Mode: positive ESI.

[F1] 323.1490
133.101 / 199 C10H13+; 135.080 / 227 C9H11O+; 145.101 / 214 C11H13+; 157.101 / 301 C12H13+; 161.096 / 317 C11H13O+; 171.116 / 200; 173.097 / 276 C12H13O+; 175.076 / 302 C11H11O2+; 175.112 / 247 C12H15O+; 177.055 / 440 C10H9O3+; 185.096 / 250 C13H13O+; 189.091 / 344 C12H13O2+; 199.112 / 267 C14H15O+; 203.070 / 359 C12H11O3+; 203.107 / 398 C13H15O2+; 217.086 / 330 C13H13O3+; 217.123 / 418 C14H17O2+; 227.107 / 283 C15H15O2+; 231.029 / 213; 231.065 / 387; 231.101 / 287; 231.138 / 249 C15H19O2+; 245.081 / 384 C14H13O4+; 245.118 / 490 C15H17O3+; 259.133 / 387 C16H19O3+; 263.056 / 264; 263.090 / 317; 263.127 / 311 C15H19O4+; 277.144 / 374 C16H21O4+; 287.128 / 326 C17H19O4+; 287.165 / 219; 291.088 / 337; 291.127 / 229; 305.139 / 566 C17H21O5+; 305.176 / 372; 323.149 / 1000 precursor
Interpretation: The ion is C17H23O6+. (p = 0.99). Observed at 3.8 min.

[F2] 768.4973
81.071 / 69 C6H9+; 87.045 / 162 C4H7O2+; 89.060 / 1000 C4H9O2+; 99.081 / 119 C6H11O+; 131.070 / 43 C6H11O3+; 133.086 / 748 C6H13O3+; 143.107 / 89 C8H15O2+; 177.111 / 156; 187.132 / 44; 231.160 / 45 C12H23O4+
Interpretation: C34H74NO17+; most likely C34H70O17 as [M+NH4]+. No structure assigned. Class: Organooxygen compounds. (p = 0.92). Observed at 3.7 min.
Chance of each structure for C34H70O17 [M+NH4]+: CCC(CO)(COCCOCCOCCOCCOCCOCCOCCO)COCCOCCOCCOCCOCCOCCOCCO (in silico), p=0.07 | CCC(COCCOCCOCCOCCO)(COCCOCCOCCOCCOCCO)COCCOCCOCCOCCOCCO (in silico), p=0.04 | something else, p=0.89

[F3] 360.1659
107.086 / 382 C8H11+; 119.086 / 362 C9H11+; 149.096 / 367 C10H13O+; 159.117 / 376 C12H15+; 165.091 / 409 C10H13O2+; 177.091 / 346 C11H13O2+; 179.107 / 487 C11H15O2+; 187.112 / 389 C13H15O+; 191.107 / 334 C12H15O2+; 203.144 / 370 C14H19O+; 205.086 / 528; 205.122 / 809 C13H17O2+; 219.102 / 444 C13H15O3+; 221.153 / 371; 233.082 / 406 C13H13O4+; 233.118 / 891 C14H17O3+; 247.097 / 441 C14H15O4+; 247.133 / 335 C15H19O3+; 249.148 / 316 C15H21O3+; 251.091 / 328 C13H15O5+; 251.128 / 1000 C14H19O4+; 261.184 / 344; 265.108 / 657 C14H17O5+; 267.160 / 472 C15H23O4+; 279.123 / 458 C15H19O5+; 289.180 / 635; 293.102 / 679 C15H17O6+; 297.134 / 370 C15H21O6+; 307.118 / 450 C16H19O6+; 307.155 / 415; 307.191 / 926; 311.076 / 345; 311.113 / 507 C15H19O7+; 325.128 / 964 C16H21O7+; 325.165 / 462; 325.202 / 752
Interpretation: C16H26NO8+; most likely C16H22O8 as [M+NH4]+. No structure assigned. (p = 0.92). Observed at 3.8 min.

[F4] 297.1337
105.070 / 279 C8H9+; 119.086 / 393 C9H11+; 123.081 / 282 C8H11O+; 133.101 / 295 C10H13+; 135.081 / 330 C9H11O+; 137.096 / 484 C9H13O+; 145.101 / 397 C11H13+; 147.081 / 299 C10H11O+; 149.060 / 307 C9H9O2+; 149.096 / 355 C10H13O+; 159.081 / 551 C11H11O+; 159.117 / 311 C12H15+; 163.075 / 433 C10H11O2+; 173.096 / 513 C12H13O+; 177.055 / 457 C10H9O3+; 177.091 / 681 C11H13O2+; 187.075 / 293 C12H11O2+; 191.070 / 367 C11H11O3+; 191.107 / 582 C12H15O2+; 201.092 / 355 C13H13O2+; 205.050 / 493; 205.086 / 512 C12H13O3+; 205.123 / 418 C13H17O2+; 219.066 / 409 C12H11O4+; 219.102 / 1000 C13H15O3+; 233.118 / 540 C14H17O3+; 237.076 / 381 C12H13O5+; 237.112 / 589 C13H17O4+; 247.096 / 417 C14H15O4+; 251.128 / 374 C14H19O4+; 261.112 / 307 C15H17O4+; 265.074 / 308; 265.108 / 506 C14H17O5+; 279.123 / 595 C15H19O5+; 280.156 / 300; 297.134 / 591 precursor
Interpretation: The ion is C15H21O6+. (p = 0.99) Possibly an in-source product of F3. Observed at 3.7 min.

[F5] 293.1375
99.045 / 208 C5H7O2+; 121.065 / 288 C8H9O+; 145.101 / 340 C11H13+; 149.096 / 201 C10H13O+; 159.081 / 294 C11H11O+; 159.117 / 370 C12H15+; 173.096 / 466 C12H13O+; 175.076 / 214 C11H11O2+; 177.091 / 251 C11H13O2+; 187.076 / 355 C12H11O2+; 187.112 / 632 C13H15O+; 189.091 / 254 C12H13O2+; 191.070 / 250 C11H11O3+; 191.107 / 259 C12H15O2+; 201.054 / 216; 201.092 / 333 C13H13O2+; 201.129 / 275 C14H17O+; 205.086 / 352 C12H13O3+; 205.123 / 296 C13H17O2+; 215.072 / 262 C13H11O3+; 215.107 / 627 C14H15O2+; 219.065 / 236 C12H11O4+; 219.101 / 281; 229.086 / 280 C14H13O3+; 229.122 / 542 C15H17O2+; 233.045 / 364; 233.080 / 647; 233.117 / 668 C14H17O3+; 247.097 / 286 C14H15O4+; 247.133 / 514 C15H19O3+; 257.117 / 338 C16H17O3+; 261.113 / 242 C15H17O4+; 275.056 / 265; 275.092 / 260; 275.128 / 749 C16H19O4+; 293.139 / 1000 precursor
Interpretation: The ion is C16H21O5+. (p = 0.99). Observed at 3.7 min.

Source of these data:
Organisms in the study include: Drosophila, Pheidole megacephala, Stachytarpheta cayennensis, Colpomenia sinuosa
Instrument: Q Exactive
Extract: methanol (100%)
Method: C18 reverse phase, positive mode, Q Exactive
Material: seawater dissolved organic matter
Latitude and longitude as deposited: 21.62 N, 158.02 W
Project: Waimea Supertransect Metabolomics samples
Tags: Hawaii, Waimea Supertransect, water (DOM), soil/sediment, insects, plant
